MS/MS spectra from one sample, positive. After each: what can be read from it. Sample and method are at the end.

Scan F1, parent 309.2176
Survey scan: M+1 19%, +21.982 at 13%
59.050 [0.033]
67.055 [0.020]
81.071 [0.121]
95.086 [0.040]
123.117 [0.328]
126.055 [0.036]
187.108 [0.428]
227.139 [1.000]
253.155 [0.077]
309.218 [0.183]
Ion formula probably C17H29N2O3+. This ion alone may not settle the call. tR 50 s. CE 27.5.
Peak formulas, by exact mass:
  m/z 81.071 C6H9+
  m/z 123.117 C9H15+ (C8H14N2O3 lost)
  m/z 187.108 C8H15N2O3+ (C9H14 lost)
  m/z 227.139 C11H19N2O3+ (C6H10 lost)
  m/z 253.155 C13H21N2O3+ (C4H8 lost)
  m/z 309.218 precursor

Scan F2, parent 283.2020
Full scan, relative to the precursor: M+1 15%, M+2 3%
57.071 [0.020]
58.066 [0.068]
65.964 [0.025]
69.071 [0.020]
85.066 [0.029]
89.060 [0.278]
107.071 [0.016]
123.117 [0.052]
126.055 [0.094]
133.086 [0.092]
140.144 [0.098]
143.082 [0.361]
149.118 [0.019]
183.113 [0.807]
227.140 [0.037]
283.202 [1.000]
Ion C15H27N2O3+, likely [M+H]+ of C15H26N2O3; structure open. tR 47 s. CE 27.5.
Structure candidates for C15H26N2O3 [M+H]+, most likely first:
  CC1(C)CC(O)CC(C)(C)N1CCN1C(=O)CCC1=O (in silico), p=0.14
  something else, p=0.86
Peak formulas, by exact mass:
  m/z 58.066 C3H8N+
  m/z 123.117 C9H15+ (C6H12N2O3 lost)
  m/z 126.055 C6H8NO2+ (C9H19NO lost)
  m/z 140.144 C9H18N+ (C6H9NO3 lost)
  m/z 143.082 C6H11N2O2+ (C9H16O lost)
  m/z 183.113 C9H15N2O2+ (C6H12O lost)
  m/z 227.140 C11H19N2O3+ (C4H8 lost)
  m/z 283.202 precursor

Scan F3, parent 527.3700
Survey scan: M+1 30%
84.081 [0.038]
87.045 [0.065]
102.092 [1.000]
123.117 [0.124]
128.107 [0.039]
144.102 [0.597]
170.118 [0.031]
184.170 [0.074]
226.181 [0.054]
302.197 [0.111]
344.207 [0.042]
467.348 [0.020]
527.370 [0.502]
Ion C28H51N2O7+, likely [M+H]+ of C28H50N2O7; structure open. tR 49 s. CE 27.5.
Structure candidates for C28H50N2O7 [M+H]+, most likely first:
  CC(=O)OCCN1C(C)(C)CC(OC(=O)CCC(=O)OC2CC(C)(C)N(CCO)C(C)(C)C2)CC1(C)C (in silico), p=0.13
  something else, p=0.87
Peak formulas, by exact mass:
  m/z 87.045 C4H7O2+
  m/z 102.092 C5H12NO+
  m/z 123.117 C9H15+
  m/z 144.102 C7H14NO2+
  m/z 184.170 C11H22NO+
  m/z 226.181 C13H24NO2+
  m/z 302.197 C15H28NO5+
  m/z 527.370 precursor

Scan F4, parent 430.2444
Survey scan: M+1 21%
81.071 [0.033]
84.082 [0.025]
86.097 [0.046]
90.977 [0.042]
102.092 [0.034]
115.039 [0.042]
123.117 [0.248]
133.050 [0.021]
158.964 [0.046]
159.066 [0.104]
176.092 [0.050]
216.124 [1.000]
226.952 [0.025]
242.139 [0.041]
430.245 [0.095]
Composition C21H36NO8+; not identified further. Likely class: Carboxylic acids and derivatives. tR 52 s. CE 27.5.
Peak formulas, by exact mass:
  m/z 86.097 C5H12N+
  m/z 115.039 C5H7O3+
  m/z 123.117 C9H15+
  m/z 159.066 C7H11O4+
  m/z 176.092 C7H14NO4+
  m/z 216.124 C10H18NO4+
  m/z 242.139 C12H20NO4+ (C9H16O4 lost)
  m/z 430.245 precursor

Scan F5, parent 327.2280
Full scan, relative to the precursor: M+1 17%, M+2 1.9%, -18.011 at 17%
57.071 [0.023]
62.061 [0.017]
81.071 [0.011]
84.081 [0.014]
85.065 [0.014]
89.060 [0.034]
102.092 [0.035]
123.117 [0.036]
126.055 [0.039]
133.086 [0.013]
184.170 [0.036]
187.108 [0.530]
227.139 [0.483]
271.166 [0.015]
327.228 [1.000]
Ion formula probably C17H31N2O4+. This ion alone may not settle the call. tR 47 s. CE 27.5.
Peak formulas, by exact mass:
  m/z 57.071 C4H9+
  m/z 102.092 C5H12NO+
  m/z 123.117 C9H15+
  m/z 126.055 C6H8NO2+
  m/z 184.170 C11H22NO+ (C6H9NO3 lost)
  m/z 187.108 C8H15N2O3+ (C9H16O lost)
  m/z 227.139 C11H19N2O3+ (C6H12O lost)
  m/z 327.228 precursor

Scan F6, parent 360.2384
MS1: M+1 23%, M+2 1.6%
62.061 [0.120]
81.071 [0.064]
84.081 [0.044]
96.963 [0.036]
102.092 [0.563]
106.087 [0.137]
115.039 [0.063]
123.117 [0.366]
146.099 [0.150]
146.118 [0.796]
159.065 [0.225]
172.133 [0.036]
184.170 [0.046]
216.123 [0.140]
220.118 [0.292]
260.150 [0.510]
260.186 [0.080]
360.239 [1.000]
Ion C18H34NO6+, likely [M+H]+ of C18H33NO6; structure open. Likely class: Fatty Acyls. tR 48 s. CE 27.5.
Structure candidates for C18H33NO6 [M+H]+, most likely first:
  COC(=O)CCC(=O)OCCOCCN1C(C)(C)CC(O)CC1(C)C (in silico), p=0.13
  COC(=O)CCC(=O)OC1CC(C)(C)N(OCC(C)(C)O)C(C)(C)C1, p=0.07
  something else, p=0.80
Peak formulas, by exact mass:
  m/z 62.061 C2H8NO+
  m/z 81.071 C6H9+
  m/z 84.081 C5H10N+
  m/z 102.092 C5H12NO+
  m/z 106.087 C4H12NO2+
  m/z 115.039 C5H7O3+
  m/z 123.117 C9H15+
  m/z 146.118 C7H16NO2+
  m/z 159.065 C7H11O4+
  m/z 172.133 C9H18NO2+ (C9H16O4 lost)
  m/z 184.170 C11H22NO+ (C7H12O5 lost)
  m/z 216.123 C10H18NO4+ (C8H16O2 lost)
  m/z 220.118 C9H18NO5+ (C9H16O lost)
  m/z 260.150 C12H22NO5+ (C6H12O lost)
  m/z 260.186 C13H26NO4+ (C5H8O2 lost)
  m/z 360.239 precursor

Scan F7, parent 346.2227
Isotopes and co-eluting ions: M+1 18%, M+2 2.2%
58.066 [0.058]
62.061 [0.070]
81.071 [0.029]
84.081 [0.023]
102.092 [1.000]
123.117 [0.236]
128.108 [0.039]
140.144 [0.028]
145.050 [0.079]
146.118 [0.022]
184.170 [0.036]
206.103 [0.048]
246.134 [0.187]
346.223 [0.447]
Ion C17H32NO6+, likely [M+H]+ of C17H31NO6; structure open. tR 48 s. CE 27.5.
Structure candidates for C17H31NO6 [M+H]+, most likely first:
  CC1(C)CC(OC(=O)CCC(=O)OCCO)CC(C)(C)N1CCO (in silico), p=0.16
  CC1(C)CC(OCCOC(=O)CCC(=O)O)CC(C)(C)N1CCO (in silico), p=0.05
  something else, p=0.79
Peak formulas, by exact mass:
  m/z 58.066 C3H8N+
  m/z 62.061 C2H8NO+
  m/z 102.092 C5H12NO+
  m/z 123.117 C9H15+
  m/z 145.050 C6H9O4+
  m/z 206.103 C8H16NO5+ (C9H16O lost)
  m/z 246.134 C11H20NO5+ (C6H12O lost)
  m/z 346.223 precursor

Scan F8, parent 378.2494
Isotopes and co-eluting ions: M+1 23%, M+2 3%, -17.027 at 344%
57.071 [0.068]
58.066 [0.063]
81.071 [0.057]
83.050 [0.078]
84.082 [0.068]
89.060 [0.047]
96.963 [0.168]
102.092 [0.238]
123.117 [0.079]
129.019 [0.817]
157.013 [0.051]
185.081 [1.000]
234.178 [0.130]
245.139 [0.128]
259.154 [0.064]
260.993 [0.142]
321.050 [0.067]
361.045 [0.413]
Composition C18H36NO7+; not identified further. Likely class: Carboxylic acids and derivatives. tR 45 s. CE 27.5.
Peak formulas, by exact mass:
  m/z 57.071 C4H9+
  m/z 81.071 C6H9+
  m/z 83.050 C5H7O+
  m/z 89.060 C4H9O2+
  m/z 123.117 C9H15+
  m/z 129.019 C5H5O4+
  m/z 157.013 C6H5O5+
  m/z 185.081 C9H13O4+ (C9H23NO3 lost)
  m/z 245.139 C12H21O5+ (C6H15NO2 lost)

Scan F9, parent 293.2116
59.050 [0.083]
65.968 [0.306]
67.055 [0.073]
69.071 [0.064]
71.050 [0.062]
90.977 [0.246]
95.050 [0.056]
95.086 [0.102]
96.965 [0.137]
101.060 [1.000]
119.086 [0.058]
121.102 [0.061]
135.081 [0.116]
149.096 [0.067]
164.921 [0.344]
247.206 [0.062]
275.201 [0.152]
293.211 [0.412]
Composition C18H29O3+; not identified further. tR 11 s. CE 27.5.
Peak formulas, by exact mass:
  m/z 59.050 C3H7O+
  m/z 67.055 C5H7+
  m/z 69.071 C5H9+
  m/z 71.050 C4H7O+
  m/z 95.050 C6H7O+ (C12H22O2 lost)
  m/z 95.086 C7H11+ (C11H18O3 lost)
  m/z 101.060 C5H9O2+ (C13H20O lost)
  m/z 119.086 C9H11+ (C9H18O3 lost)
  m/z 121.102 C9H13+ (C9H16O3 lost)
  m/z 135.081 C9H11O+ (C9H18O2 lost)
  m/z 149.096 C10H13O+ (C8H16O2 lost)
  m/z 247.206 C17H27O+ (CH2O2 lost)
  m/z 275.201 C18H27O2+ (H2O lost)
  m/z 293.211 precursor

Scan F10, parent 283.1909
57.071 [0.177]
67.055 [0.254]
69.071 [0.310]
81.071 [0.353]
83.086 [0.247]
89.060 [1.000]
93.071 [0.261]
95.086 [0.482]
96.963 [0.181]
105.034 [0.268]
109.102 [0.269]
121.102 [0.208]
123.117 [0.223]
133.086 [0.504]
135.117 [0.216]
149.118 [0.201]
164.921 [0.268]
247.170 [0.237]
Ion C16H27O4+, likely [M+H]+ of C16H26O4; structure open. tR 11 s. CE 27.5.
Peak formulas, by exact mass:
  m/z 57.071 C4H9+
  m/z 67.055 C5H7+
  m/z 69.071 C5H9+
  m/z 81.071 C6H9+
  m/z 83.086 C6H11+
  m/z 93.071 C7H9+ (C9H18O4 lost)
  m/z 95.086 C7H11+ (C9H16O4 lost)
  m/z 105.034 C7H5O+ (C9H22O3 lost)
  m/z 109.102 C8H13+ (C8H14O4 lost)
  m/z 121.102 C9H13+ (C7H14O4 lost)
  m/z 123.117 C9H15+ (C7H12O4 lost)
  m/z 135.117 C10H15+ (C6H12O4 lost)
  m/z 149.118 C7H17O3+ (C9H10O lost)
  m/z 247.170 C16H23O2+ (2 H2O lost)

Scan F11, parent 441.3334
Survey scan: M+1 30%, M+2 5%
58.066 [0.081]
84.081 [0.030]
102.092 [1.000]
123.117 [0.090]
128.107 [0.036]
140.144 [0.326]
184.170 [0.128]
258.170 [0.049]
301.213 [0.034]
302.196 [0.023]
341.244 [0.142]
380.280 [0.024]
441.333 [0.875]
Composition C24H45N2O5+; not identified further. Likely class: Piperidines. tR 45 s. CE 27.5.
Peak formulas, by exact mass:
  m/z 58.066 C3H8N+
  m/z 102.092 C5H12NO+
  m/z 123.117 C9H15+
  m/z 140.144 C9H18N+
  m/z 184.170 C11H22NO+
  m/z 258.170 C13H24NO4+ (C11H21NO lost)
  m/z 341.244 C18H33N2O4+ (C6H12O lost)
  m/z 441.333 precursor

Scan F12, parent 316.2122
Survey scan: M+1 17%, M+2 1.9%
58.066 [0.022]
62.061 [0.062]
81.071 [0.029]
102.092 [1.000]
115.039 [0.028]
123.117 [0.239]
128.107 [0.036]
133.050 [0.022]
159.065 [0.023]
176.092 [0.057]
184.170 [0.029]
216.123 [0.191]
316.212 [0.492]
Ion C16H30NO5+, likely [M+H]+ of C16H29NO5; structure open. Likely class: Fatty Acyls. tR 46 s. CE 27.5.
Structure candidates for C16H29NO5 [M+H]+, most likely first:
  COC(=O)CCC(=O)OCCN1C(C)(C)CC(O)CC1(C)C, p=0.11
  CC1(C)CC(OC(=O)CCCC(=O)O)CC(C)(C)N1CCO (in silico), p=0.03
  COC(=O)CCC(=O)OC1CC(C)(C)N(CCO)C(C)(C)C1 (in silico), p=0.03
  something else, p=0.83
Peak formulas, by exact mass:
  m/z 62.061 C2H8NO+
  m/z 102.092 C5H12NO+
  m/z 123.117 C9H15+ (C7H15NO5 lost)
  m/z 176.092 C7H14NO4+ (C9H16O lost)
  m/z 216.123 C10H18NO4+ (C6H12O lost)
  m/z 316.212 precursor

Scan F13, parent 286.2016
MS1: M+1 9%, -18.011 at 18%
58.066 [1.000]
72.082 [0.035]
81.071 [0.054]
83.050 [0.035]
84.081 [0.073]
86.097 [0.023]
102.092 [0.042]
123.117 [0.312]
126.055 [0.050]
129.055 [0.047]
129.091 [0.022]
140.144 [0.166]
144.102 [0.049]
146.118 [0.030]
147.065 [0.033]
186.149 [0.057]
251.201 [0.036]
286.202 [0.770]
Composition C15H28NO4+; not identified further. tR 50 s. CE 27.5.
Peak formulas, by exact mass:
  m/z 58.066 C3H8N+
  m/z 81.071 C6H9+
  m/z 84.081 C5H10N+
  m/z 102.092 C5H12NO+ (C10H16O3 lost)
  m/z 123.117 C9H15+ (C6H13NO4 lost)
  m/z 126.055 C6H8NO2+ (C9H20O2 lost)
  m/z 129.055 C6H9O3+ (C9H19NO lost)
  m/z 140.144 C9H18N+ (C6H10O4 lost)
  m/z 144.102 C7H14NO2+ (C8H14O2 lost)
  m/z 186.149 C10H20NO2+ (C5H8O2 lost)
  m/z 286.202 precursor

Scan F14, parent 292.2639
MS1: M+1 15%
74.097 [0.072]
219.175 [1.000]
Composition C19H34NO+; not identified further. Likely class: Benzene and substituted derivatives. tR 54 s. CE 27.5.
Peak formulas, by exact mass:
  m/z 74.097 C4H12N+
  m/z 219.175 C15H23O+ (C4H11N lost)

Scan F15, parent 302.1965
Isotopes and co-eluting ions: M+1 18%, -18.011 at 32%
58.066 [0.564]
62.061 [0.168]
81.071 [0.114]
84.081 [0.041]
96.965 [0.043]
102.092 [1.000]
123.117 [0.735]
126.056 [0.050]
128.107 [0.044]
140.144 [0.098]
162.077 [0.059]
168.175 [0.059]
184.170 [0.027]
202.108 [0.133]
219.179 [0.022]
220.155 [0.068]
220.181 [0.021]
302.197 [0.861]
Ion C15H28NO5+, likely [M+H]+ of C15H27NO5; structure open. Likely class: Fatty Acyls. tR 49 s. CE 27.5.
Structure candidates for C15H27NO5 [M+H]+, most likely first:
  CC1(C)CC(OC(=O)CCC(=O)OCCO)CC(C)(C)N1, p=0.45
  CC1(C)CC(OCCOC(=O)CCC(=O)O)CC(C)(C)N1 (in silico), p=0.03
  something else, p=0.52
Peak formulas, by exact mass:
  m/z 58.066 C3H8N+
  m/z 62.061 C2H8NO+
  m/z 81.071 C6H9+
  m/z 84.081 C5H10N+
  m/z 102.092 C5H12NO+
  m/z 123.117 C9H15+ (C6H13NO5 lost)
  m/z 126.056 C6H8NO2+ (C9H20O3 lost)
  m/z 128.107 C7H14NO+ (C8H14O4 lost)
  m/z 140.144 C9H18N+ (C6H10O5 lost)
  m/z 162.077 C6H12NO4+ (C9H16O lost)
  m/z 168.175 C11H22N+ (C4H6O5 lost)
  m/z 202.108 C9H16NO4+ (C6H12O lost)
  m/z 220.155 C10H22NO4+ (C5H6O lost)
  m/z 302.197 precursor

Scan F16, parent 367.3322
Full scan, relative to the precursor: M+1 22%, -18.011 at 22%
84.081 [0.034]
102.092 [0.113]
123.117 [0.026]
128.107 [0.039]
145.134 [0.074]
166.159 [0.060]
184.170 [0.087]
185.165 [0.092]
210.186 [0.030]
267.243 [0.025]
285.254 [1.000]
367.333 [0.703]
Ion formula probably C22H43N2O2+. tR 51 s. CE 27.5.
Peak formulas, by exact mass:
  m/z 102.092 C5H12NO+
  m/z 145.134 C7H17N2O+
  m/z 166.159 C11H20N+
  m/z 184.170 C11H22NO+ (C11H21NO lost)
  m/z 185.165 C10H21N2O+ (C12H22O lost)
  m/z 285.254 C16H33N2O2+ (C6H10 lost)
  m/z 367.333 precursor

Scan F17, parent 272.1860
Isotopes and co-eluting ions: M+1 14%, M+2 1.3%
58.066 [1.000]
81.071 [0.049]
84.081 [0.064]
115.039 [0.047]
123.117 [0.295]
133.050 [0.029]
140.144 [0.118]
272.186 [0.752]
Ion C14H26NO4+, likely [M+H]+ of C14H25NO4; structure open. Likely class: Fatty Acyls. tR 47 s. CE 27.5.
Structure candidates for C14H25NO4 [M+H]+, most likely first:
  COC(=O)CCC(=O)OC1CC(C)(C)NC(C)(C)C1, p=0.25
  CC1(C)CC(OC(=O)CCCC(=O)O)CC(C)(C)N1, p=0.23
  CC(CC(=O)OC1CC(C)(C)NC(C)(C)C1)C(=O)O, p=0.04
  something else, p=0.48
Peak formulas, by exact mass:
  m/z 58.066 C3H8N+
  m/z 81.071 C6H9+ (C8H17NO4 lost)
  m/z 84.081 C5H10N+ (C9H16O4 lost)
  m/z 115.039 C5H7O3+ (C9H19NO lost)
  m/z 123.117 C9H15+ (C5H11NO4 lost)
  m/z 140.144 C9H18N+ (C5H8O4 lost)
  m/z 272.186 precursor

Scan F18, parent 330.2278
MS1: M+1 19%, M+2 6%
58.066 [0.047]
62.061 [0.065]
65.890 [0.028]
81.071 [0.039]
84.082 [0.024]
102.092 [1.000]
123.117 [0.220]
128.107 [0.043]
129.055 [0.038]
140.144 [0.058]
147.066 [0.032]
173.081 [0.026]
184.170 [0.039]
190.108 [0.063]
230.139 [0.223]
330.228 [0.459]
Ion C17H32NO5+, likely [M+H]+ of C17H31NO5; structure open. Likely class: Fatty Acyls. tR 50 s. CE 27.5.
Structure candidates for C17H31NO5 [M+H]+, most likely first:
  CCOC(=O)CCC(=O)OC1CC(C)(C)N(CCO)C(C)(C)C1 (in silico), p=0.20
  CCOC(=O)CCC(=O)OC(C)N1C(C)(C)CC(O)CC1(C)C, p=0.03
  something else, p=0.77
Peak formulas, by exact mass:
  m/z 58.066 C3H8N+
  m/z 62.061 C2H8NO+
  m/z 102.092 C5H12NO+
  m/z 123.117 C9H15+
  m/z 128.107 C7H14NO+
  m/z 140.144 C9H18N+ (C8H14O5 lost)
  m/z 190.108 C8H16NO4+ (C9H16O lost)
  m/z 230.139 C11H20NO4+ (C6H12O lost)
  m/z 330.228 precursor

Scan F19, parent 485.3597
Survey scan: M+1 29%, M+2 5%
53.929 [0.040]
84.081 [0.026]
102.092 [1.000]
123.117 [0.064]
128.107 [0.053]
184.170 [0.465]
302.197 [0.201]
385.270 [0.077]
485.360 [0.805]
Composition C26H49N2O6+; not identified further. Likely class: Piperidines. tR 44 s. CE 27.5.
Peak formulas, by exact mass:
  m/z 102.092 C5H12NO+
  m/z 123.117 C9H15+
  m/z 128.107 C7H14NO+
  m/z 184.170 C11H22NO+
  m/z 302.197 C15H28NO5+ (C11H21NO lost)
  m/z 385.270 C20H37N2O5+ (C6H12O lost)
  m/z 485.360 precursor

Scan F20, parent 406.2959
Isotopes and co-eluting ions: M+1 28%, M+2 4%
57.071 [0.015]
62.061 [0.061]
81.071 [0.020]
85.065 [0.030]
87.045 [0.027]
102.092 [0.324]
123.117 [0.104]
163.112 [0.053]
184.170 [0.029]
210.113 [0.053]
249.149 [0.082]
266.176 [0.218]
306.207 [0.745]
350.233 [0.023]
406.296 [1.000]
Composition C24H40NO4+; not identified further. tR 52 s. CE 27.5.
Peak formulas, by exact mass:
  m/z 62.061 C2H8NO+
  m/z 85.065 C5H9O+
  m/z 102.092 C5H12NO+
  m/z 123.117 C9H15+
  m/z 163.112 C11H15O+
  m/z 210.113 C11H16NO3+ (C13H24O lost)
  m/z 249.149 C15H21O3+ (C9H19NO lost)
  m/z 266.176 C15H24NO3+ (C9H16O lost)
  m/z 306.207 C18H28NO3+ (C6H12O lost)
  m/z 406.296 precursor

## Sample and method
Organism: Homo sapiens
Instrument: Thermo Q Exactive Orbitrap
Extract: acetonitrile phase (polar lipids)
Clinical group: healthy
Material: adipose tissue
This injection: chromatography: Reversed phase; Thermo Accucore C18 (150 x 2.1mm,2.6um); extraction phase: ACN; sample source: Abdominal WAT
Data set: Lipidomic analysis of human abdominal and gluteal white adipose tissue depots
